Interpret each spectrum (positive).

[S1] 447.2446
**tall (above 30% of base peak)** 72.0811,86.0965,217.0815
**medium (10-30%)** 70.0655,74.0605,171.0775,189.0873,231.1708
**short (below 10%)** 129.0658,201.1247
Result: Likely formula C19H34N4O8 ([M+H]+, ion C19H35N4O8+). Retention time: 2.4 min.
Fragment ions: 70.0655 C4H8N+; 72.0811 C4H10N+; 74.0605 C3H8NO+; 86.0965 C5H12N+; 129.0658 C5H9N2O2+; 171.0775 C7H11N2O3+; 189.0873 C7H13N2O4+; 217.0815 C8H13N2O5+; 231.1708 C11H23N2O3+

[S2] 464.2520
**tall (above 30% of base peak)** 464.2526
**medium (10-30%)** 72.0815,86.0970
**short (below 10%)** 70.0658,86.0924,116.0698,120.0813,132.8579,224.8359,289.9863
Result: Likely formula C25H35N3O4 ([M+Na]+, ion C25H35N3NaO4+). This ion alone may not settle the call. Retention time: 2.8 min.
Fragment ions: 70.0658 C4H8N+; 72.0815 C4H10N+; 86.0970 C5H12N+; 116.0698 C5H10NO2+; 120.0813 C8H10N+; 464.2526 precursor

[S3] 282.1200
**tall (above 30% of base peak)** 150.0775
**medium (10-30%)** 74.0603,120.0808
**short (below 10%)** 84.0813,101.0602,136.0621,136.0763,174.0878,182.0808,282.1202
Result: Ion formula C11H16N5O4+; adduct and structure open. Retention time: 0.5 min.
Fragment ions: 74.0603 C3H8NO+; 84.0813 C5H10N+; 101.0602 C5H9O2+; 120.0808 C8H10N+; 136.0621 C5H6N5+; 136.0763 C8H10NO+; 150.0775 C6H8N5+; 174.0878 C6H12N3O3+; 182.0808 C9H12NO3+; 282.1202 precursor

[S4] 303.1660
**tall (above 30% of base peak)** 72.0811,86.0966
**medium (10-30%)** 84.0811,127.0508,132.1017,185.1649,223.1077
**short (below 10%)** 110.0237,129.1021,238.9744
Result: Likely formula C12H22N4O5 ([M+H]+, ion C12H23N4O5+). Retention time: 0.7 min.
Ranked candidates for C12H22N4O5 [M+H]+: Asn-Gly-Ile, CCC(C)C(NC(=O)CNC(=O)C(N)CC(N)=O)C(=O)O (11%); Asn-Gly-Leu, CC(C)CC(NC(=O)CNC(=O)C(N)CC(N)=O)C(=O)O (6%); not listed (83%)
Fragment ions: 72.0811 C4H10N+; 84.0811 C5H10N+; 86.0966 C5H12N+; 110.0237 C5H4NO2+; 127.0508 C5H7N2O2+; 129.1021 C6H13N2O+; 132.1017 C6H14NO2+; 185.1649 C10H21N2O+; 223.1077 C11H15N2O3+

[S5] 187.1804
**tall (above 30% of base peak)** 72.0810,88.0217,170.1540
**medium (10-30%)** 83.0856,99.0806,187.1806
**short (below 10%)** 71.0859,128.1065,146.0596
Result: Likely formula C10H22N2O ([M+H]+, ion C10H23N2O+). Retention time: 1.8 min.
Ranked candidates for C10H22N2O [M+H]+: N-(4-aminobutyl)-2,3-dimethylbutanamide, CC(C)C(C)C(=O)NCCCCN (8%); N-(4-aminobutyl)-3-methylpentanamide, CCC(C)CC(=O)NCCCCN (in silico) (6%); putrescine-C6:0, CCCCCC(=O)NCCCCN (in silico) (3%); not listed (83%)
Fragment ions: 71.0859 C5H11+; 72.0810 C4H10N+; 83.0856 C6H11+; 99.0806 C6H11O+; 128.1065 C7H14NO+; 170.1540 C10H20NO+; 187.1806 precursor

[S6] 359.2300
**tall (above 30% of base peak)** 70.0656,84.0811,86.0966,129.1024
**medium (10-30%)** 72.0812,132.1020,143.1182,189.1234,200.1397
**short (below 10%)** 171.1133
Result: Likely formula C16H30N4O5 ([M+H]+, ion C16H31N4O5+). Retention time: 2.5 min.
Fragment ions: 70.0656 C4H8N+; 72.0812 C4H10N+; 84.0811 C5H10N+; 86.0966 C5H12N+; 129.1024 C6H13N2O+; 132.1020 C6H14NO2+; 143.1182 C7H15N2O+; 171.1133 C8H15N2O2+; 189.1234 C8H17N2O3+; 200.1397 C9H18N3O2+

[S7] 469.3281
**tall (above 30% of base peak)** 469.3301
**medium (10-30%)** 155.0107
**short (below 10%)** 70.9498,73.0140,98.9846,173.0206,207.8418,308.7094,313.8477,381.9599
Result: Ion formula C28H46NaO4+; adduct and structure open. This ion alone may not settle the call. Retention time: 6.9 min.
Fragment ions: 173.0206 C8H6NaO3+; 469.3301 precursor

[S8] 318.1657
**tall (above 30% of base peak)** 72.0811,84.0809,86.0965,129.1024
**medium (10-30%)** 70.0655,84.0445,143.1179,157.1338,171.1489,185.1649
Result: Likely formula C13H23N3O6 ([M+H]+, ion C13H24N3O6+). Retention time: 0.4 min.
Ranked candidates for C13H23N3O6 [M+H]+: Ala-Val-Glu, CC(N)C(=O)NC(C(=O)NC(CCC(=O)O)C(=O)O)C(C)C (9%); Val-Ala-Glu, CC(NC(=O)C(N)C(C)C)C(=O)NC(CCC(=O)O)C(=O)O (7%); Gly-Ile-Glu, CCC(C)C(NC(=O)CN)C(=O)NC(CCC(=O)O)C(=O)O (3%); not listed (81%)
Fragment ions: 70.0655 C4H8N+; 72.0811 C4H10N+; 84.0445 C4H6NO+; 84.0809 C5H10N+; 86.0965 C5H12N+; 129.1024 C6H13N2O+; 143.1179 C7H15N2O+; 157.1338 C8H17N2O+; 171.1489 C9H19N2O+; 185.1649 C10H21N2O+

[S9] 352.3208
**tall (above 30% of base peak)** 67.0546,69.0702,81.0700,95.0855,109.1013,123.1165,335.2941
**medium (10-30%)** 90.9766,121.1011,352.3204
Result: Ion formula C22H42NO2+; adduct and structure open. Retention time: 7.5 min.
Fragment ions: 67.0546 C5H7+; 69.0702 C5H9+; 81.0700 C6H9+; 95.0855 C7H11+; 109.1013 C8H13+; 121.1011 C9H13+; 123.1165 C9H15+; 335.2941 C22H39O2+; 352.3204 precursor

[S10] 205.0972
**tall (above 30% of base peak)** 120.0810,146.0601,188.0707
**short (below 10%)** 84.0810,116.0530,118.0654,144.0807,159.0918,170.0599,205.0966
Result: Ion formula C11H13N2O2+; adduct and structure open. Retention time: 0.8 min.
Ranked candidates for C11H12N2O2 [M+H]+: O=C1CNC(=O)C(Cc2ccccc2)N1 (24%); not listed (76%)
Fragment ions: 84.0810 C5H10N+; 118.0654 C8H8N+; 120.0810 C8H10N+; 144.0807 C10H10N+; 146.0601 C9H8NO+; 159.0918 C10H11N2+; 170.0599 C11H8NO+; 188.0707 C11H10NO2+; 205.0966 precursor

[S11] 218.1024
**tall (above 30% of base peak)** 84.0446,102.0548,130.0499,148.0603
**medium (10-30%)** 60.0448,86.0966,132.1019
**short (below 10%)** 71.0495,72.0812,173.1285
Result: Likely formula C9H15NO5 ([M+H]+, ion C9H16NO5+). Class: Carboxylic acids and derivatives. Retention time: 0.7 min.
Ranked candidates for C9H15NO5 [M+H]+: 2-(butanoylamino)pentanedioic acid, CCCC(=O)NC(CCC(=O)O)C(=O)O (43%); not listed (57%)
Fragment ions: 60.0448 C2H6NO+; 71.0495 C4H7O+; 72.0812 C4H10N+; 84.0446 C4H6NO+; 86.0966 C5H12N+; 102.0548 C4H8NO2+; 130.0499 C5H8NO3+; 132.1019 C6H14NO2+; 148.0603 C5H10NO4+

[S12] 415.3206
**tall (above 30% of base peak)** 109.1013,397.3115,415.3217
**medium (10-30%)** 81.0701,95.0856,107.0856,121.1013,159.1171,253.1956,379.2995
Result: Level 3: related to the [M+H-2H2O]+ ion of 3a,4b,7a-trihydroxy-5b-cholanoic acid, CC(CCC(=O)O)C1CCC2C3C(O)CC4C(O)C(O)CCC4(C)C3CCC12C, with +C3H6 (+42.0470 Da). That gives C27H43O3+. Treat the relationship as a lead only. Retention time: 4.5 min.
Fragment ions: 95.0856 C7H11+; 107.0856 C8H11+; 109.1013 C8H13+; 121.1013 C9H13+; 159.1171 C12H15+; 253.1956 C19H25+; 379.2995 C27H39O+; 397.3115 C27H41O2+; 415.3217 precursor

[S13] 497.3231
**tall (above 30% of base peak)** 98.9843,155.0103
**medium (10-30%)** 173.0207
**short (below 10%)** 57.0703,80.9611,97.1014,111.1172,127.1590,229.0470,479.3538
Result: [M+H]+ of LPG O-18:1, C24H49O8P. Retention time: 7.6 min.
Fragment ions: 57.0703 C4H9+; 97.1014 C7H13+; 98.9843 H4O4P+; 111.1172 C8H15+; 155.0103 C3H8O5P+; 173.0207 C3H10O6P+; 229.0470 C6H14O7P+

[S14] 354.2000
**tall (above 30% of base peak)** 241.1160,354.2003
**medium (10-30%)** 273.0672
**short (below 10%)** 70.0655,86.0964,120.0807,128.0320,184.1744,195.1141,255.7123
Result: Likely formula C15H29N3O5 ([M+Na]+, ion C15H29N3NaO5+). Retention time: 2.7 min.
Fragment ions: 70.0655 C4H8N+; 86.0964 C5H12N+; 120.0807 C8H10N+; 128.0320 C3H7NNaO3+; 241.1160 C9H18N2NaO4+; 354.2003 precursor

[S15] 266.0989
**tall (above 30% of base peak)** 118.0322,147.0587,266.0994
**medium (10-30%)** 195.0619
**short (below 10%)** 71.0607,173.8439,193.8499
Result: Likely formula C9H19N3O2S2 ([M+H]+, ion C9H20N3O2S2+). Retention time: 2.6 min.
Ranked candidates for C9H19N3O2S2 [M+H]+: CC(=O)NCCSSCCNC(=O)CCN (in silico) (21%); not listed (79%)
Fragment ions: 71.0607 C3H7N2+; 118.0322 C4H8NOS+; 147.0587 C5H11N2OS+; 195.0619 C6H15N2OS2+; 266.0994 precursor

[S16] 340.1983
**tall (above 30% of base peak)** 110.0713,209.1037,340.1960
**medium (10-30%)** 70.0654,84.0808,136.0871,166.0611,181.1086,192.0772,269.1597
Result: Likely formula C15H25N5O4 ([M+H]+, ion C15H26N5O4+). Retention time: 0.4 min.
Ranked candidates for C15H25N5O4 [M+H]+: CCC(C)C(NC(=O)C(Cc1cnc[nH]1)NC(=O)C(C)N)C(=O)O (14%); CC(C)CC(NC(=O)C(Cc1cnc[nH]1)NC(=O)C(C)N)C(=O)O (13%); not listed (73%)
Fragment ions: 70.0654 C4H8N+; 84.0808 C5H10N+; 110.0713 C5H8N3+; 136.0871 C7H10N3+; 166.0611 C7H8N3O2+; 181.1086 C8H13N4O+; 192.0772 C9H10N3O2+; 209.1037 C9H13N4O2+; 340.1960 precursor

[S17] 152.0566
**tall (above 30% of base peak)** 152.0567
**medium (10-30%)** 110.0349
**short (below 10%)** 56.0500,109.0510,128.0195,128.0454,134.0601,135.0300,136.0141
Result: Ion formula C5H6N5O+; adduct and structure open. Class: Imidazopyrimidines. Retention time: 0.4 min.
Fragment ions: 56.0500 C3H6N+; 109.0510 C4H5N4+; 110.0349 C4H4N3O+; 135.0300 C5H3N4O+; 152.0567 precursor

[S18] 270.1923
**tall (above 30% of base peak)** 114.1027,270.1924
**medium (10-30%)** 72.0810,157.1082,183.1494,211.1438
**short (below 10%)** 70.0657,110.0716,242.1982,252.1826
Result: Ion formula probably C12H24N5O2+. Retention time: 0.6 min.
Fragment ions: 70.0657 C4H8N+; 72.0810 C4H10N+; 110.0716 C5H8N3+; 114.1027 C5H12N3+; 157.1082 C6H13N4O+; 183.1494 C10H19N2O+; 211.1438 C11H19N2O2+; 242.1982 C11H24N5O+; 252.1826 C12H22N5O+; 270.1924 precursor

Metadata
Species: Rattus norvegicus
MS platform: Q Exactive
Preparation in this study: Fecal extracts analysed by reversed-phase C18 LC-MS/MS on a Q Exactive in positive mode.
Material: feces
Setting: normal light-dark cycle
Treatment: control diet
Dataset: ONR Primary - Rat - fecal
